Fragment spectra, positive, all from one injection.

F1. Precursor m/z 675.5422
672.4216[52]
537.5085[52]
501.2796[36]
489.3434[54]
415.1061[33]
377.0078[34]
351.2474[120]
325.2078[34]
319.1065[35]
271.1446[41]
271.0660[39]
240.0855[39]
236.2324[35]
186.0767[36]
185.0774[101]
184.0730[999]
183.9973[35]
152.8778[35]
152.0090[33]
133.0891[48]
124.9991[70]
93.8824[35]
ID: Fragments are those of a sphingomyelin. Mass fits SM 32:1;O2, C37H75N2O6P, as [M+H]+. RT 470 s.
Annotated peaks: m/z 489.3434 C25H50N2O5P+

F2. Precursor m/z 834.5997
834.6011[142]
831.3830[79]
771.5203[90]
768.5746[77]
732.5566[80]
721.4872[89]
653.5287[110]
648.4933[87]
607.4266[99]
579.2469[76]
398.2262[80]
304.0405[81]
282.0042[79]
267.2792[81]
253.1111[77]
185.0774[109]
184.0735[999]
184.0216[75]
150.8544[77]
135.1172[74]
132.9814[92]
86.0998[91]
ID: Level 3: PC 40:6 | C48H84NO8P | [M+H]+. RT 558 s.
Annotated peaks: m/z 834.6011 C48H85NO8P+ (precursor); m/z 648.4933 C35H71NO7P+; m/z 135.1172 C10H15+

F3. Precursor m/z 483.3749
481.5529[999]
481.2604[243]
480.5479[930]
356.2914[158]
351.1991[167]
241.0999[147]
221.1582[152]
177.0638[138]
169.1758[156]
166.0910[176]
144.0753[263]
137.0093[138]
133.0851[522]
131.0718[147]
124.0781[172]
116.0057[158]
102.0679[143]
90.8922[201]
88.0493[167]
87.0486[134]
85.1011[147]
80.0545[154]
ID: No annotation. RT 586 s.

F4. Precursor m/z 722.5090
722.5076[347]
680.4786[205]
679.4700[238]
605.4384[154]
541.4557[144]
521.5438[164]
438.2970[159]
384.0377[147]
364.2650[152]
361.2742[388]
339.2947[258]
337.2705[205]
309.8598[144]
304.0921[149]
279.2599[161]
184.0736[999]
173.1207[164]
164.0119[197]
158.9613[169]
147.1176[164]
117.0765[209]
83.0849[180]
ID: Formula only (level 4): ion C41H73NO7P+; adduct uncertain. RT 613 s.
Annotated peaks: m/z 722.5076 C41H73NO7P+ (precursor); m/z 680.4786 C39H69O7P+•; m/z 679.4700 C39H68O7P+ loss of C2H5N; m/z 438.2970 C21H45NO6P+; m/z 364.2650 C25H34NO+; m/z 361.2742 C23H37O3+; m/z 173.1207 C12H15N+•; m/z 147.1176 C11H15+; m/z 83.0849 C6H11+

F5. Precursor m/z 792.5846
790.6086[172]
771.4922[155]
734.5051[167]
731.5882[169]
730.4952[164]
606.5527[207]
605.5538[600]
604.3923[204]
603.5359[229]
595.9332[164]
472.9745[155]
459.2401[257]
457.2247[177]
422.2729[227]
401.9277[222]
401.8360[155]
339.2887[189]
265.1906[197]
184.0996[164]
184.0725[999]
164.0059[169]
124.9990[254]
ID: ether phosphatidylcholine; PC O-38:6; C46H82NO7P; [M+H]+. RT 617 s.
Annotated peaks: m/z 604.3923 C35H57O6P+•; m/z 603.5359 C39H71O4+; m/z 459.2401 C22H38NO7P+•; m/z 457.2247 C22H36NO7P+•; m/z 339.2887 C21H39O3+; m/z 124.9990 C2H6O4P+

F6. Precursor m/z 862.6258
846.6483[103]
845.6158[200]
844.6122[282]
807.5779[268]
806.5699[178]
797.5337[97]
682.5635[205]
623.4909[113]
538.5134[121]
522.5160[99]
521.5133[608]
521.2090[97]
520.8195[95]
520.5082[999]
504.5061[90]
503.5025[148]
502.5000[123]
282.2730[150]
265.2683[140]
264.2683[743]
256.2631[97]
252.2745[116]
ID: C46H88NO13+; most likely C46H87NO13 as [M+H]+. No structure assigned. RT 622 s.
Annotated peaks: m/z 844.6122 C46H86NO12+ loss of H2O; m/z 807.5779 C43H83O13+ loss of C3H5N; m/z 682.5635 C40H76NO7+; m/z 623.4909 C37H67O7+; m/z 520.5082 C34H66NO2+; m/z 502.5000 C34H64NO+; m/z 264.2683 C18H34N+; m/z 256.2631 C16H34NO+

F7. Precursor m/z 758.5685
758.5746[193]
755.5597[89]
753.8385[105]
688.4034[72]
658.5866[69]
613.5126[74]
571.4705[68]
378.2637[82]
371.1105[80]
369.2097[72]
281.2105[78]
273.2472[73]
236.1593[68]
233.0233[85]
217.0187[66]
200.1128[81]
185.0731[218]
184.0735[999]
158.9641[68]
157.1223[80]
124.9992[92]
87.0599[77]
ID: [M+H]+ of PC 34:2, C42H80NO8P (rule-based lipid annotation). RT 709 s.
Annotated peaks: m/z 758.5746 C42H81NO8P+ (precursor); m/z 658.5866 C39H81NO4P+ loss of C3O4; m/z 378.2637 C22H36NO4+; m/z 281.2105 C17H29O3+; m/z 157.1223 C9H17O2+; m/z 124.9992 C2H6O4P+

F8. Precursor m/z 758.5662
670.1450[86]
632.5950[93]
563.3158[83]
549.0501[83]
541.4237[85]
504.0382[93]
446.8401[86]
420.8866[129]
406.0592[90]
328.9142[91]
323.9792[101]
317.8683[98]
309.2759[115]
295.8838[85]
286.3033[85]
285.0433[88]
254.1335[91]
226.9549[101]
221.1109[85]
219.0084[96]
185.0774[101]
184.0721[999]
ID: PC 34:2, C42H80NO8P, [M+H]+; phosphatidylcholine by its class-specific fragments. RT 752 s.
Annotated peaks: m/z 632.5950 C41H78NO3+; m/z 541.4237 C28H62O7P+

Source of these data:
Organism: Homo sapiens
MS platform: maXis
Preparation in this study: Sputum thawed, extracted with ethyl acetate/methanol or ethanol, diluted in methanol with ampicillin standard; UPLC Kinetex C18 column, 0.1% formic acid water/acetonitrile gradient, Bruker maXis impact qTOF.
Study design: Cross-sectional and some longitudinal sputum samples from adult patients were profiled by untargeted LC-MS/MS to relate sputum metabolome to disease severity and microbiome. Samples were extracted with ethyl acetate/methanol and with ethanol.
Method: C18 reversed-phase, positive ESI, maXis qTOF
Material: sputum
Project: Cross Sectional CF Sputum Samples
